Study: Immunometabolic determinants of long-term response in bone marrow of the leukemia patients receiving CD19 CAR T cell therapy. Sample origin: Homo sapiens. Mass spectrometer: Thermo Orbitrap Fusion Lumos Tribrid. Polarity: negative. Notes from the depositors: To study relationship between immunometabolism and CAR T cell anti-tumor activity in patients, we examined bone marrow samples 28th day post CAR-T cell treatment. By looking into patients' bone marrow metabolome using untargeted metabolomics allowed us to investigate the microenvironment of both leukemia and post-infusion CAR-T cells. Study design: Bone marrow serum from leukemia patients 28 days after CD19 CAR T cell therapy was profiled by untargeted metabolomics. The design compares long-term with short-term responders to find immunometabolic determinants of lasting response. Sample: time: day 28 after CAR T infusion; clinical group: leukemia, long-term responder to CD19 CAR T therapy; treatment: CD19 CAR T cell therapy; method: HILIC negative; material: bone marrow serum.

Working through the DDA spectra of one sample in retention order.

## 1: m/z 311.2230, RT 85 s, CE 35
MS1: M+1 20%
{57.034, 6.43} (C3H5O-)
{79.957, 3.99}
{97.065, 4.20} (C6H9O-)
{183.011, 80.62}
{184.019, 17.25}
{197.027, 3.88}
{249.221, 92.33} (C17H29O- (CH2O3 lost))
{267.232, 18.41} (C17H31O2- (CO2 lost))
{293.211, 39.06} (C18H29O3- (H2O lost))
{311.222, 100.00} (C18H31O4- precursor)
What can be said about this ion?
C18H31O4-; most likely C18H32O4 as [M-H]-. No structure assigned.

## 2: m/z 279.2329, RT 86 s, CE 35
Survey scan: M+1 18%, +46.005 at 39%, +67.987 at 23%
{59.013, 40.80} (C2H3O2-)
{61.988, 13.75}
{78.918, 3.61}
{79.957, 3.36}
{80.965, 2.22}
{81.953, 2.87}
{96.960, 23.79}
{107.050, 6.40} (C7H7O-)
{151.040, 8.72}
{279.232, 100.00} (C18H31O2- precursor)
What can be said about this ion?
Composition C18H31O2-; not identified further. Likely class: Fatty Acyls.

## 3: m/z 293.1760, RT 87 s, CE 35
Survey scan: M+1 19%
{61.988, 39.18}
{71.013, 15.69} (C3H3O2-)
{96.960, 32.93}
{136.089, 16.00} (C9H12O-•)
{192.115, 19.59} (C12H16O2-•)
{193.159, 24.50} (C13H21O-)
{220.146, 53.03} (C14H20O2-•)
{221.154, 100.00} (C14H21O2- (C3H4O2 lost))
{236.105, 46.39} (C13H16O4-•)
{249.222, 9.78}
Which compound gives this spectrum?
Composition C17H25O4-; not identified further.

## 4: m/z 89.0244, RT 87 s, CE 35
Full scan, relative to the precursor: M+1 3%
{41.003, 25.61} (C2HO- (CH4O2 lost))
{43.019, 100.00} (C2H3O- (CH2O2 lost))
{89.024, 54.10} (C3H5O3- precursor)
Identity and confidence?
Composition C3H5O3-; not identified further.

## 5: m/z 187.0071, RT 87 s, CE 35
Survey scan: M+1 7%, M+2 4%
{59.013, 4.71} (C2H3O2-)
{79.957, 29.47}
{80.965, 4.06} (HO3S-)
{107.050, 100.00} (C7H7O- (SO3 lost))
{141.128, 12.15}
{187.006, 4.92} (C7H7O4S- precursor)
Identity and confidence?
C7H7O4S-; most likely C7H8O4S as [M-H]-. No structure assigned. Likely class: Organic sulfuric acids and derivatives.
Structure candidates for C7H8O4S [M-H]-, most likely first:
  0.47 p-Cresol sulfate, Cc1ccc(OS(=O)(=O)O)cc1
  0.05 o-cresol sulfate, Cc1ccccc1OS(=O)(=O)O
  0.48 other

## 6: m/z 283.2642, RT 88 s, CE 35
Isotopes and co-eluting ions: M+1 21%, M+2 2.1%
{57.034, 1.97} (C3H5O-)
{59.013, 4.91} (C2H3O2-)
{61.988, 2.91}
{71.050, 1.17} (C4H7O-)
{80.965, 1.12}
{96.960, 2.51}
{113.097, 1.23} (C7H13O-)
{221.191, 12.56} (C15H25O- (C3H10O lost))
{265.181, 4.77}
{283.264, 100.00} (C18H35O2- precursor)
Identity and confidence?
Composition C18H35O2-; not identified further.

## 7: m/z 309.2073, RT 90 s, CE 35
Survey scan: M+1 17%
{57.034, 22.05} (C3H5O-)
{59.014, 11.75} (C2H3O2-)
{83.050, 8.04} (C5H7O-)
{85.066, 9.86} (C5H9O-)
{97.066, 7.10} (C6H9O-)
{152.084, 7.12}
{247.206, 78.96} (C17H27O- (CH2O3 lost))
{265.217, 28.42} (C17H29O2- (CO2 lost))
{291.196, 43.12}
{309.207, 100.00} (C18H29O4- precursor)
Which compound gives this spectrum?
C18H29O4-; most likely C18H30O4 as [M-H]-. No structure assigned.

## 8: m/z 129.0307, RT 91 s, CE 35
{41.998, 100.00} (CNO- (C3H5NO2 lost))
{44.998, 2.35}
{72.009, 15.20} (C2H2NO2- (C2H3NO lost))
{85.029, 3.77}
{85.065, 2.98}
{86.024, 2.12}
{111.019, 4.25} (C4H3N2O2- (H2O lost))
{129.030, 7.43} (C4H5N2O3- precursor)
What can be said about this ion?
C4H5N2O3-; most likely C4H6N2O3 as [M-H]-. No structure assigned.
Structure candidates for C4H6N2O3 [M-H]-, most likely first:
  0.11 5-Hydroxy-1-methylhydantoin, CN1C(=O)NC(=O)C1O
  0.89 other

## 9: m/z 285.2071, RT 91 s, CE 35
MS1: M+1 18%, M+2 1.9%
{59.013, 100.00} (C2H3O2-)
{61.988, 3.79}
{116.928, 2.64}
{141.957, 3.23}
{201.978, 2.43}
{223.206, 3.38}
{224.209, 34.33}
{225.978, 3.40}
{268.199, 15.15}
Identity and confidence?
Composition C16H29O4-; not identified further.

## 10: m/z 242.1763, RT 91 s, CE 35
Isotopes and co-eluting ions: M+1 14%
{45.993, 2.22}
{59.013, 2.06}
{61.988, 100.00}
{68.995, 2.70}
{103.920, 5.81}
{112.985, 2.42}
{181.159, 10.14} (C12H21O- (CH3NO2 lost))
{225.149, 7.16} (C13H21O3- (NH3 lost))
{242.175, 13.81} (C13H24NO3- precursor)
Best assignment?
Composition C13H24NO3-; not identified further.

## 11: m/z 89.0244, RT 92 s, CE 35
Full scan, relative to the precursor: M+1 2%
{41.003, 26.05} (C2HO- (CH4O2 lost))
{43.019, 100.00} (C2H3O- (CH2O2 lost))
{89.024, 49.88} (C3H5O3- precursor)
Which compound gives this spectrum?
Composition C3H5O3-; not identified further.

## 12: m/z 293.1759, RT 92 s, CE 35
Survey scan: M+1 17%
{61.988, 36.40}
{71.013, 18.63} (C3H3O2-)
{96.960, 42.36}
{136.089, 18.96} (C9H12O-•)
{192.115, 16.91} (C12H16O2-•)
{193.159, 24.60} (C13H21O-)
{220.146, 50.20} (C14H20O2-•)
{221.154, 100.00} (C14H21O2- (C3H4O2 lost))
{236.105, 52.93} (C13H16O4-•)
{293.176, 9.33} (C17H25O4- precursor)
What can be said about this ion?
Composition C17H25O4-; not identified further. Likely class: Prenol lipids.
